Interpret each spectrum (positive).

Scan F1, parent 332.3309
91.0541 21 C7H7+
240.2681 100 C16H34N+ (C7H8 lost)
241.2707 12
332.3307 80 C23H42N+ (precursor)
Result: Benzyl-dimethyl-tetradecylammonium, CCCCCCCCCCCCCC[N+](C)(C)Cc1ccccc1 or a close isomer (C23H42N, [M]+). Likely class: Benzene and substituted derivatives. Eluted at 8.0 min.
Chance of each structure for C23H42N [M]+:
- Benzyl-dimethyl-tetradecylammonium, CCCCCCCCCCCCCC[N+](C)(C)Cc1ccccc1: 97%
- none of these: 3%

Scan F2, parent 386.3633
283.2624 19 C18H35O2+
297.2790 100 C19H37O2+ (C4H11NO lost)
298.2808 18
324.3257 46 C21H42NO+ (C2H6O2 lost)
325.3288 15
326.3295 4
386.3612 11 C23H48NO3+ (precursor)
Result: Composition C23H48NO3+; not identified further. Likely class: Fatty Acyls. Eluted at 8.2 min.

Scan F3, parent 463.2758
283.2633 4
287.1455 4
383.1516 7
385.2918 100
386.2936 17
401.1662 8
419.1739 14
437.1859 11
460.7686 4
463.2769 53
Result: Not annotated. Eluted at 8.2 min.

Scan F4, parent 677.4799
311.2971 3 C20H39O2+
471.2316 3
677.4801 100 C34H70NaO11+ (precursor)
Result: Likely formula C34H70O11 ([M+Na]+, ion C34H70NaO11+). This ion alone may not settle the call. Eluted at 9.4 min.

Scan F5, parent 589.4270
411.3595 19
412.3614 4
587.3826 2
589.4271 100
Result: Likely formula C30H62O9 ([M+Na]+, ion C30H62NaO9+). This ion alone may not settle the call. Eluted at 9.4 min.

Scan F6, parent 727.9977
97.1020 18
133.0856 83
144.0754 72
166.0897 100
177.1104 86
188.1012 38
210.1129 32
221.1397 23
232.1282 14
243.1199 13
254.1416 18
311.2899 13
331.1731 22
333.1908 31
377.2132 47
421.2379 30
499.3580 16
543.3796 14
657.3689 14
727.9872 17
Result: No annotation. Eluted at 10.7 min.

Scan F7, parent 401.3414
109.1010 12 C8H13+
119.0848 7 C9H11+
123.1168 7 C9H15+
131.0847 6 C10H11+
135.1169 8 C10H15+
145.0999 13 C11H13+
147.1168 8 C11H15+
149.1321 7 C11H17+
157.1022 13 C12H13+
159.1170 17 C12H15+
161.0958 9 C11H13O+
161.1314 5 C12H17+
163.1121 7 C11H15O+
163.1475 5 C12H19+
171.1152 7 C13H15+
173.1324 11 C13H17+
175.1111 23 C12H15O+
201.1634 5 C15H21+
211.1479 7 C16H19+
213.1622 6 C16H21+
215.1442 6 C15H19O+
219.2104 7 C16H27+
253.1931 7
285.2572 5 C21H33+
365.3194 13 C27H41+ (2 H2O lost)
383.3295 32 C27H43O+ (H2O lost)
384.3326 9
401.3414 100 C27H45O2+ (precursor)
Result: Likely formula C27H44O2 ([M+H]+, ion C27H45O2+). Likely class: Steroids and steroid derivatives. Eluted at 10.7 min.
Chance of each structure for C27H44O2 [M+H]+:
- 7-Oxocholesterol, CC(C)CCCC(C)C1CCC2C3C(=O)C=C4CC(O)CCC4(C)C3CCC12C: 30%
- CC(C)CCCC(C)C1CCC2C3C(C=O)=C4CC(O)CCC4(C)C3CCC12C: 5%
- alfacalcidol, C=C1C(=CC=C2CCCC3(C)C2CCC3C(C)CCCC(C)C)CC(O)CC1O: 5%
- none of these: 60%

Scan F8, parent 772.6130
89.0582 5 C4H9O2+
117.0897 15 C6H13O2+
131.0703 5 C6H11O3+
133.0859 100
134.0890 8
155.1765 7
169.1942 11 C12H25+
175.0956 8 C8H15O4+
177.1120 83
178.1167 9
183.2094 9 C13H27+
197.2236 6
221.1371 19 C10H21O5+
253.2881 9 C18H37+
265.1624 13 C12H25O6+
297.3144 14 C20H41O+
309.1907 7 C14H29O7+
327.1988 7
341.3411 12 C22H45O2+
342.3409 5
353.2123 6 C23H29O3+
371.2274 6 C16H35O9+
385.3670 14 C24H49O3+
503.3067 11 C22H47O12+
755.5872 37 C40H83O12+ (NH3 lost)
756.5845 22 C39H82NO12+ (CH4 lost)
757.5951 5
772.6165 43 C40H86NO12+ (precursor)
Result: Composition C40H86NO12+; not identified further. Likely class: Organooxygen compounds. Eluted at 11.2 min.

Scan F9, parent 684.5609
97.1027 6 C7H13+
117.0919 5 C6H13O2+
131.0709 6 C6H11O3+
133.0859 100
134.0891 8
135.0997 5 C6H15O3+
141.1645 8 C10H21+
177.1119 56
178.1155 8
221.1373 12
230.1377 5 C11H20NO4+
253.2880 13 C18H37+
254.2898 8
265.1629 9 C12H25O6+
283.2614 9 C18H35O2+
297.3158 9 C20H41O+
309.1906 6 C14H29O7+
311.2930 7 C20H39O2+
327.1982 6
341.3404 22 C22H45O2+
342.3429 6
371.2256 5
385.3651 7
415.2561 19 C18H39O10+
667.5314 34 C36H75O10+ (NH3 lost)
668.5376 12
669.5453 7
684.5615 33 C36H78NO10+ (precursor)
Result: Likely formula C36H74O10 ([M+NH4]+, ion C36H78NO10+). Likely class: Organooxygen compounds. Eluted at 11.2 min.
Chance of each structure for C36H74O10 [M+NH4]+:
- CCCCCCCCCCCCCCCCCCOCCOCCOCCOCCOCCOCCOCCOCCOCCO: 50%
- none of these: 50%

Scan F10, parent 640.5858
255.2307 8 C16H31O2+
283.2631 100 C18H35O2+
284.2670 17
311.2936 9 C20H39O2+
640.5859 16 C39H78NO5+ (precursor)
Result: Ion formula probably C39H78NO5+. Eluted at 11.8 min.

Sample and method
Species named by the depositors: Homo sapiens
Instrument: maXis
Material: child mattress dust
Health: no asthma
Dataset: Mattress Dust
